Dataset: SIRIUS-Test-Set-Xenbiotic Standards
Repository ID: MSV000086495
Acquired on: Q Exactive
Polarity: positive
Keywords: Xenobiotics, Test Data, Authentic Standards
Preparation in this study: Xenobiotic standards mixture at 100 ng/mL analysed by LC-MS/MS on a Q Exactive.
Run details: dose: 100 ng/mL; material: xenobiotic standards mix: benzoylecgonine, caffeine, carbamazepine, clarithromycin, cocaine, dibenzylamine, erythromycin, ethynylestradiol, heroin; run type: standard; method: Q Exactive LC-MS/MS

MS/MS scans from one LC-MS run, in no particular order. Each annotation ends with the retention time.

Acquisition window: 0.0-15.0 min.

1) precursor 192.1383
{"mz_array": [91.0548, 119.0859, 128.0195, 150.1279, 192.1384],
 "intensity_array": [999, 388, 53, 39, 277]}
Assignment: The ion is C12H18NO+. Likely class: Benzene and substituted derivatives. Observed at 409 s.
Fragment ions: m/z 192.1384 C12H18NO+ precursor | m/z 119.0859 C9H11+ (C3H7NO lost) | m/z 91.0548 C7H7+ (C5H11NO lost)

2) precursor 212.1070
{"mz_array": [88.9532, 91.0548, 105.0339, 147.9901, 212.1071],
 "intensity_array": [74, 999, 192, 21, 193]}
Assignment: The ion is C14H14NO+. Likely class: Benzene and substituted derivatives. Observed at 463 s.
Fragment ions: m/z 212.1071 C14H14NO+ precursor | m/z 105.0339 C7H5O+ (C7H9N lost) | m/z 91.0548 C7H7+ (C7H7NO lost)

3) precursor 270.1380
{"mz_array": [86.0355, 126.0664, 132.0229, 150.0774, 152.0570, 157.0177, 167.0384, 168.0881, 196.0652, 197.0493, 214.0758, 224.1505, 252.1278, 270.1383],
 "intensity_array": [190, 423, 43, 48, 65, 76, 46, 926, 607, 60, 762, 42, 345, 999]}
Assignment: C11H20N5OS+; most likely C11H19N5OS as [M+H]+. No structure assigned. Likely class: Triazines. Observed at 422 s.
Fragment ions: m/z 270.1383 C11H20N5OS+ precursor | m/z 252.1278 C11H18N5S+ (H2O lost) | m/z 224.1505 C10H18N5O+ (CH2S lost) | m/z 214.0758 C7H12N5OS+ (C4H8 lost) | m/z 197.0493 C7H9N4OS+ (C4H11N lost) | m/z 196.0652 C7H10N5S+ (C4H10O lost) | m/z 168.0881 C6H10N5O+ (C5H10S lost) | m/z 167.0384 C6H7N4S+ (C5H13NO lost) | m/z 157.0177 C4H5N4OS+ (C7H15N lost) | m/z 152.0570 C5H6N5O+ (C6H14S lost) | m/z 150.0774 C6H8N5+ (C5H12OS lost) | m/z 132.0229 C3H6N3OS+ (C8H14N2 lost) | m/z 126.0664 C5H8N3O+ (C6H12N2S lost)
Possible structures for C11H19N5OS [M+H]+ (probability): CS(=O)c1nc(NC2CC2)nc(NC(C)(C)C)n1 49% | not listed 51%

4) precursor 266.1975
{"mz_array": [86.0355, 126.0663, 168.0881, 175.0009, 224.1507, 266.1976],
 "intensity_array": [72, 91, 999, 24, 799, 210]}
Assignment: C13H24N5O+; most likely C13H23N5O as [M+H]+. No structure assigned. Observed at 428 s.
Fragment ions: m/z 266.1976 C13H24N5O+ precursor | m/z 224.1507 C10H18N5O+ (C3H6 lost) | m/z 168.0881 C6H10N5O+ (C7H14 lost) | m/z 126.0663 C5H8N3O+ (C8H16N2 lost)

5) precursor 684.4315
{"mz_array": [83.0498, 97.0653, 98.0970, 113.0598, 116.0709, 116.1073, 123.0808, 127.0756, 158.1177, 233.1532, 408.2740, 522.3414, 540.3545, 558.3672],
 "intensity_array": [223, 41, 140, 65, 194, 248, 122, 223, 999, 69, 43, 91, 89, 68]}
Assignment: C36H62NO11+; most likely C36H61NO11 as [M+H]+. No structure assigned. Likely class: Organooxygen compounds. Observed at 435 s.
Fragment ions: m/z 558.3672 C29H52NO9+ (C7H10O2 lost) | m/z 540.3545 C29H50NO8+ (C7H12O3 lost) | m/z 408.2740 C23H38NO5+ | m/z 158.1177 C8H16NO2+ | m/z 127.0756 C7H11O2+ | m/z 123.0808 C8H11O+ | m/z 116.1073 C6H14NO+ | m/z 116.0709 C5H10NO2+ | m/z 113.0598 C6H9O2+ | m/z 98.0970 C6H12N+ | m/z 97.0653 C6H9O+ | m/z 83.0498 C5H7O+

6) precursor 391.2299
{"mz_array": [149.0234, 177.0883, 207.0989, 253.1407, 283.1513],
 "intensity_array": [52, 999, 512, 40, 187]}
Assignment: Neutral formula C15H30N6O6 ([M+H]+); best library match Hexa(methoxymethyl)melamine, SMILES n1c(N(COC)COC)nc(N(COC)COC)nc1N(COC)COC. Class: Organonitrogen compounds. Observed at 426 s.
Fragment ions: m/z 253.1407 C9H21N2O6+ (C6H10N4 lost)

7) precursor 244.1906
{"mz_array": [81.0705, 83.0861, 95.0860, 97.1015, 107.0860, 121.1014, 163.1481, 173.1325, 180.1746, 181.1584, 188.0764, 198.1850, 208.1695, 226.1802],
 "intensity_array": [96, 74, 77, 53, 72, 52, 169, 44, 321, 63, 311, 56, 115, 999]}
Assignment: C13H26NO3+; most likely C13H25NO3 as [M+H]+. No structure assigned. Likely class: Fatty Acyls. Observed at 442 s.
Fragment ions: m/z 226.1802 C13H24NO2+ (H2O lost) | m/z 208.1695 C13H22NO+ (2 H2O lost) | m/z 198.1850 C12H24NO+ (CH2O2 lost) | m/z 181.1584 C12H21O+ (CH5NO2 lost) | m/z 180.1746 C12H22N+ (CH2O2 + H2O lost) | m/z 173.1325 C13H17+ (H9NO3 lost) | m/z 163.1481 C12H19+ (CH7NO3 lost) | m/z 121.1014 C9H13+ (C4H13NO3 lost) | m/z 107.0860 C8H11+ (C5H15NO3 lost) | m/z 97.1015 C7H13+ (C6H13NO3 lost) | m/z 95.0860 C7H11+ (C6H15NO3 lost) | m/z 83.0861 C6H11+ (C7H15NO3 lost) | m/z 81.0705 C6H9+ (C7H17NO3 lost)
Possible structures for C13H25NO3 [M+H]+ (probability): 13-amino-13-oxotridecanoic acid, NC(=O)CCCCCCCCCCCC(=O)O (in silico) 21% | not listed 79%

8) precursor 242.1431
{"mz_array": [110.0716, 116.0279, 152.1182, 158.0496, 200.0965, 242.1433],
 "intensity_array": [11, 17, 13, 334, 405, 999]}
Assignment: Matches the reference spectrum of Prometryn. Formula C10H19N5S, ion [M+H]+, structure CSc1nc(NC(C)C)nc(NC(C)C)n1. (Organoheterocyclic compounds > Triazines). Observed at 436 s.
Fragment ions: m/z 242.1433 C10H20N5S+ precursor | m/z 200.0965 C7H14N5S+ (C3H6 lost) | m/z 152.1182 C8H14N3+ (C2H6N2S lost) | m/z 116.0279 C3H6N3S+ (C7H14N2 lost) | m/z 110.0716 C5H8N3+ (C5H12N2S lost)
